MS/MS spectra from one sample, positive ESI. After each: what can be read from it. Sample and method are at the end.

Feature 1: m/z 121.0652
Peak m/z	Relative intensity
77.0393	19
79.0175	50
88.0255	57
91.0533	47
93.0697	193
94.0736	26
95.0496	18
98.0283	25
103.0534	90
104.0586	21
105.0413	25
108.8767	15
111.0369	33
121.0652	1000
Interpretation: The ion is C8H9O+. Estimated probability 1.00. Observed at 2.9 min.
Fragment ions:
  121.0652 = C8H9O+ (precursor)
  103.0534 = C8H7+ (H2O lost)
  95.0496 = C6H7O+ (C2H2 lost)
  93.0697 = C7H9+ (CO lost)
  91.0533 = C7H7+ (CH2O lost)
  79.0175 = C5H3O+ (C3H6 lost)
  77.0393 = C6H5+ (C2H4O lost)

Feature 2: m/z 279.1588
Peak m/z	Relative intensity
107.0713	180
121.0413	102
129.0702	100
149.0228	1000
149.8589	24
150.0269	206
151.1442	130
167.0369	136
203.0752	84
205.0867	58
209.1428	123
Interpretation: Likely formula C16H22O4 ([M+H]+, ion C16H23O4+). Likely class: Benzene and substituted derivatives. Estimated probability 0.97. Observed at 6.5 min.
Chance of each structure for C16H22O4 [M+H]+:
  Dibutyl phthalate, CCCCOC(=O)c1ccccc1C(=O)OCCCC (0.30)
  Diisobutyl phthalate, CC(C)COC(=O)c1ccccc1C(=O)OCC(C)C (0.03)
  other (0.67)
Fragment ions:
  205.0867 = C12H13O3+ (C4H10O lost)
  149.0228 = C8H5O3+
  129.0702 = C10H9+
  107.0713 = C4H11O3+

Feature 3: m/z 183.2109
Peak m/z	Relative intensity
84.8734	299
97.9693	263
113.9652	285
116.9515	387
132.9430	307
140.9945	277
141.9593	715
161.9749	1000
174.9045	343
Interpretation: Unknown. Observed at 7.1 min.

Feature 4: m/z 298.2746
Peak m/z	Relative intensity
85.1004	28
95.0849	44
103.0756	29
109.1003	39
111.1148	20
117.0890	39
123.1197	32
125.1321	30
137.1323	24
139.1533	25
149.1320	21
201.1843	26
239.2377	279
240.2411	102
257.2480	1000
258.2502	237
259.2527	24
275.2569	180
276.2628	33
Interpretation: The ion is C18H36NO2+. Estimated probability 0.95. Observed at 7.9 min.
Fragment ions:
  257.2480 = C16H33O2+ (C2H3N lost)
  239.2377 = C16H31O+ (C2H5NO lost)
  95.0849 = C7H11+

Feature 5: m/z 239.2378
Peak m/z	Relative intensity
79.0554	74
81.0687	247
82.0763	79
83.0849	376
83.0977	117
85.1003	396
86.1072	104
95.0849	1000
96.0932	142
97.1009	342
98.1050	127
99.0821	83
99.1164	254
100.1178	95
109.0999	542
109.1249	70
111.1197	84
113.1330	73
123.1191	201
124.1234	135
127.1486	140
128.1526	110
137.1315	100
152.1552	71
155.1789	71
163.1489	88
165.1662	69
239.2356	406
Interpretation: The ion is C16H31O+. Likely class: Fatty Acyls. May be an in-source fragment. Estimated probability 1.00. Observed at 7.9 min.
Fragment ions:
  239.2356 = C16H31O+ (precursor)
  155.1789 = C11H23+ (C5H8O lost)
  137.1315 = C10H17+
  127.1486 = C9H19+
  113.1330 = C8H17+
  109.0999 = C8H13+
  99.1164 = C7H15+
  97.1009 = C7H13+
  95.0849 = C7H11+
  85.1003 = C6H13+
  83.0849 = C6H11+
  81.0687 = C6H9+
  79.0554 = C6H7+

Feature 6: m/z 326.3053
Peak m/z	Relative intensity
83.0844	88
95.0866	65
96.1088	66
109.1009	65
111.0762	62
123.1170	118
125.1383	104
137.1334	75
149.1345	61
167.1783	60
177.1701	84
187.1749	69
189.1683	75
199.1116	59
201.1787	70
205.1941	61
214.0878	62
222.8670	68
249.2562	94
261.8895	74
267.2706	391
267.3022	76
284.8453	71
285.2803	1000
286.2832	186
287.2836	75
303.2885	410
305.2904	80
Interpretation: The ion is C20H40NO2+. Estimated probability 0.96. Observed at 8.5 min.
Chance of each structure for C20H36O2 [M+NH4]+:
  Sclareol, C=CC(C)(O)CCC1C(C)(O)CCC2C(C)(C)CCCC21C (0.25)
  other (0.75)
Fragment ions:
  285.2803 = C18H37O2+ (C2H3N lost)
  267.3022 = C19H39+ (CHNO2 lost)
  249.2562 = C18H33+ (C2H7NO2 lost)
  167.1783 = C12H23+
  137.1334 = C10H17+
  123.1170 = C9H15+
  109.1009 = C8H13+
  95.0866 = C7H11+
  83.0844 = C6H11+

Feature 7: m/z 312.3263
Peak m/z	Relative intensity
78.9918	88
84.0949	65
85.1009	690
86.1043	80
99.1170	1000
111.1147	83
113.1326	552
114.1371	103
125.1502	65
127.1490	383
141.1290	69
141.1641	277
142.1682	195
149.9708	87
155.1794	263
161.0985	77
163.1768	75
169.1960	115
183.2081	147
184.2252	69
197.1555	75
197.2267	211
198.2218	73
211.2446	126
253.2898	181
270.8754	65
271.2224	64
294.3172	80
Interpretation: The ion is C20H42NO+. Estimated probability 0.98. Observed at 8.9 min.
Fragment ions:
  294.3172 = C20H40N+ (H2O lost)
  253.2898 = C18H37+ (C2H5NO lost)
  198.2218 = C13H28N+
  197.2267 = C14H29+
  169.1960 = C12H25+
  155.1794 = C11H23+
  141.1641 = C10H21+
  127.1490 = C9H19+
  113.1326 = C8H17+
  99.1170 = C7H15+
  85.1009 = C6H13+

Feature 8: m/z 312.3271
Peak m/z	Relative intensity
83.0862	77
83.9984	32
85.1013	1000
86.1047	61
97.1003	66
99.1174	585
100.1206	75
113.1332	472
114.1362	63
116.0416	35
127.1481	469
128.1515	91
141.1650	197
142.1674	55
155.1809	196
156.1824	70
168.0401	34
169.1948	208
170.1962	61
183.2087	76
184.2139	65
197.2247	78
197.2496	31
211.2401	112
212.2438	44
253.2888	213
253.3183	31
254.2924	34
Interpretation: The ion is C20H42NO+. Estimated probability 0.98. Observed at 8.9 min.
Fragment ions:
  253.2888 = C18H37+ (C2H5NO lost)
  211.2401 = C15H31+
  197.2247 = C14H29+
  169.1948 = C12H25+
  141.1650 = C10H21+
  127.1481 = C9H19+
  113.1332 = C8H17+
  99.1174 = C7H15+
  97.1003 = C7H13+
  85.1013 = C6H13+
  83.0862 = C6H11+

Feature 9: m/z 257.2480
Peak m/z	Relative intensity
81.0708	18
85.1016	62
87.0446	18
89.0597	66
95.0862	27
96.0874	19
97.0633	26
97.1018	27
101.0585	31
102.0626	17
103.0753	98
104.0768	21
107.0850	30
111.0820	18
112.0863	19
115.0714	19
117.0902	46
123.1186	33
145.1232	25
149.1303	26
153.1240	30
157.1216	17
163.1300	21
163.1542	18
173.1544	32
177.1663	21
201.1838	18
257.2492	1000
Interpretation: The ion is C16H33O2+. Likely class: Fatty Acyls. May be an in-source fragment. Estimated probability 0.99. Observed at 9.3 min.
Fragment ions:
  257.2492 = C16H33O2+ (precursor)
  201.1838 = C12H25O2+ (C4H8 lost)
  173.1544 = C10H21O2+ (C6H12 lost)
  157.1216 = C9H17O2+
  145.1232 = C8H17O2+
  117.0902 = C6H13O2+
  107.0850 = C8H11+
  103.0753 = C5H11O2+
  101.0585 = C5H9O2+
  97.1018 = C7H13+
  97.0633 = C6H9O+
  95.0862 = C7H11+
  87.0446 = C4H7O2+
  85.1016 = C6H13+
  81.0708 = C6H9+

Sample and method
Species named by the depositors: Homo sapiens
Acquired on: maXis
Method: UPLC-Q-TOF maXis positive mode
Material: personal beauty product
Data set: Personal Beauty products used during T0 and T7-T9
Repository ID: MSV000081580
